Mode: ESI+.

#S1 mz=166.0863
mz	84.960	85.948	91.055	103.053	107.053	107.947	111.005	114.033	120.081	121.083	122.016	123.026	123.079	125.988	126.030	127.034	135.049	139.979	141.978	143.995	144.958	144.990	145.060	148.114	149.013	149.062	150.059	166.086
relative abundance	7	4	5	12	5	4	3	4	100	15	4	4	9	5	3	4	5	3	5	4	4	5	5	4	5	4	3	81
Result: C9H12NO2+; most likely C9H11NO2 as [M+H]+. No structure assigned. Elutes at 48 s.
Peak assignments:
m/z 91.055 C7H7+ loss of C2H5NO2
m/z 103.053 C8H7+ loss of CH5NO2
m/z 120.081 C8H10N+ loss of CH2O2
m/z 166.086 C9H12NO2+ precursor
Candidates, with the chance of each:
Cinnamic acid, O=C(O)C=Cc1ccccc1 as [M+NH4]+ 14%
Phenylalanine, NC(Cc1ccccc1)C(=O)O as [M+H]+ 8%
2,3,5,6-tetrahydro-1H-indole-2-carboxylic acid, O=C(O)C1CC2=CCCC=C2N1 as [M+H]+ 3%
something else 75%

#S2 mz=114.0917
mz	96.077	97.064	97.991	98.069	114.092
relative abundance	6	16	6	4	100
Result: The ion is C6H12NO+. Elutes at 49 s.
Peak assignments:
m/z 97.064 C6H9O+ loss of NH3
m/z 114.092 C6H12NO+ precursor

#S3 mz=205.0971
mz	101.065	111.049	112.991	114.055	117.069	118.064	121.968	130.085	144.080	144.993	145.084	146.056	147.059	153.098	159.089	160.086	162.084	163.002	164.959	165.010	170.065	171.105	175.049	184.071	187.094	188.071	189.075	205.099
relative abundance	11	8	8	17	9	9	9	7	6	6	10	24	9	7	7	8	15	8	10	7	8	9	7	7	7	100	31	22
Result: The ion is C11H13N2O2+. Elutes at 104 s.
Peak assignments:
m/z 114.055 C5H8NO2+ loss of C6H5N
m/z 117.069 C9H9+ loss of C2H4N2O2
m/z 118.064 C8H8N+ loss of C3H5NO2
m/z 175.049 C9H7N2O2+ loss of C2H6
m/z 188.071 C11H10NO2+ loss of NH3
m/z 205.099 C11H13N2O2+ precursor
Candidates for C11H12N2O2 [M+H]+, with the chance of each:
Tryptophan, NC(Cc1c[nH]c2ccccc12)C(=O)O 24%
something else 76%

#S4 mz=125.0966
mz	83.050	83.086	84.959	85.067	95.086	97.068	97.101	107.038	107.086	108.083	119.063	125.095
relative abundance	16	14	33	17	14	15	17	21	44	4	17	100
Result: The ion is C8H13O+. Elutes at 178 s.
Peak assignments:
m/z 83.050 C5H7O+ loss of C3H6
m/z 83.086 C6H11+ loss of C2H2O
m/z 95.086 C7H11+ loss of CH2O
m/z 97.101 C7H13+ loss of CO
m/z 107.086 C8H11+ loss of H2O
m/z 125.095 C8H13O+ precursor
Candidates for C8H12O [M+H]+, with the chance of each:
2,5-dimethylcyclohex-2-en-1-one, CC1=CCC(C)CC1=O 8%
3,4,4-Trimethyl-2-cyclopenten-1-one, CC1=CC(=O)CC1(C)C 5%
octa-1,5,7-trien-3-ol, C=CC=CCC(O)C=C 4%
something else 83%

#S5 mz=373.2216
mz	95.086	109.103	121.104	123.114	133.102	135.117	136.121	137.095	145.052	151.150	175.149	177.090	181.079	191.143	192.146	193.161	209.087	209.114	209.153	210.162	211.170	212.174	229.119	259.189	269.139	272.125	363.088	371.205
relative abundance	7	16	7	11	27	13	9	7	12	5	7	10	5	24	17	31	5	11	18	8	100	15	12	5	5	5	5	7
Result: C19H33O7+; most likely C19H32O7 as [M+H]+. No structure assigned. Elutes at 185 s.
Peak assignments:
m/z 95.086 C7H11+
m/z 133.102 C10H13+
m/z 135.117 C10H15+
m/z 137.095 C9H13O+
m/z 175.149 C13H19+
m/z 177.090 C11H13O2+
m/z 191.143 C13H19O+
m/z 209.153 C13H21O2+
m/z 211.170 C13H23O2+
m/z 259.189 C14H27O4+
m/z 269.139 C14H21O5+

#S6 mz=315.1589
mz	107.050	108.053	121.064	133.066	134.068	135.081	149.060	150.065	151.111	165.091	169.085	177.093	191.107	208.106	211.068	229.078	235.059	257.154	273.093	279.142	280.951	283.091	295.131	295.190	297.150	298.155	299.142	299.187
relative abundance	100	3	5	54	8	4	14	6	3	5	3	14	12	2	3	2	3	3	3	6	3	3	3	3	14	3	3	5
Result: The ion is C19H23O4+. Likely class: Diarylheptanoids. Elutes at 206 s.
Peak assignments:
m/z 107.050 C7H7O+
m/z 121.064 C8H9O+
m/z 133.066 C9H9O+
m/z 149.060 C9H9O2+
m/z 165.091 C10H13O2+
m/z 191.107 C12H15O2+
m/z 297.150 C19H21O3+ loss of H2O

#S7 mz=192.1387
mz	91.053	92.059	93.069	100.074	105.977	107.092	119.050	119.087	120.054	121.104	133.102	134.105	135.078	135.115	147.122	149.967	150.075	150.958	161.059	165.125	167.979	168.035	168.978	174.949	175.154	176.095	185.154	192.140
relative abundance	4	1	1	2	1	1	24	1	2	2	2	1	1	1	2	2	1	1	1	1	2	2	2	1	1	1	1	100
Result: The ion is C12H18NO+. Elutes at 262 s.
Peak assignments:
m/z 93.069 C7H9+ loss of C5H9NO
m/z 119.050 C8H7O+ loss of C4H11N
m/z 133.102 C10H13+ loss of C2H5NO
m/z 192.140 C12H18NO+ precursor

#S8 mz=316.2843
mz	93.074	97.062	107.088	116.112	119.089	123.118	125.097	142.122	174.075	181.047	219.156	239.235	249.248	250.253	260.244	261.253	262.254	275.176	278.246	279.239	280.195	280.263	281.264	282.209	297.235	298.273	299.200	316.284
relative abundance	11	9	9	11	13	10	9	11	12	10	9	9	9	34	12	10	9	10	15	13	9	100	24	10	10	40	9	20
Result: The ion is C18H38NO3+. Elutes at 301 s.
Peak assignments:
m/z 123.118 C9H15+
m/z 125.097 C8H13O+
m/z 142.122 C8H16NO+
m/z 250.253 C17H32N+ loss of CH6O3
m/z 262.254 C18H32N+ loss of 3 H2O
m/z 280.263 C18H34NO+ loss of 2 H2O
m/z 298.273 C18H36NO2+ loss of H2O
m/z 316.284 C18H38NO3+ precursor

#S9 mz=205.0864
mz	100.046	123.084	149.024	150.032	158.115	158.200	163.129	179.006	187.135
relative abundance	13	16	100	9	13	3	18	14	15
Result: The ion is C12H13O3+. Elutes at 395 s.
Peak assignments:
m/z 149.024 C8H5O3+ loss of C4H8

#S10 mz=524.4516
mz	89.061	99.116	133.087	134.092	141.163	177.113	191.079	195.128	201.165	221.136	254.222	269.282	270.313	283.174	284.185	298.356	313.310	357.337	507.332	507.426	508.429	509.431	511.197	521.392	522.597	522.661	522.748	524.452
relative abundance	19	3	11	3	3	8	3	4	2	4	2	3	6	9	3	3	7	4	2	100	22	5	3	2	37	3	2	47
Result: C28H62NO7+; most likely C28H58O7 as [M+NH4]+. No structure assigned. Likely class: Organooxygen compounds. Elutes at 493 s.
Peak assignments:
m/z 283.174 C12H27O7+
m/z 507.426 C28H59O7+ loss of NH3
m/z 524.452 C28H62NO7+ precursor
Candidates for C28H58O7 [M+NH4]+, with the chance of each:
CCCCCCCCCCCCCCCCOCCOCCOCCOCCOCCOCCO 52%
something else 48%

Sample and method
Organism or sample type: Homo sapiens
Instrument: maXis
Preparation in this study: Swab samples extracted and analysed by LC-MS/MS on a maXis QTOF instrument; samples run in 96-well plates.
Material: skin of right hand
Title: Amazon skin and environmental samples
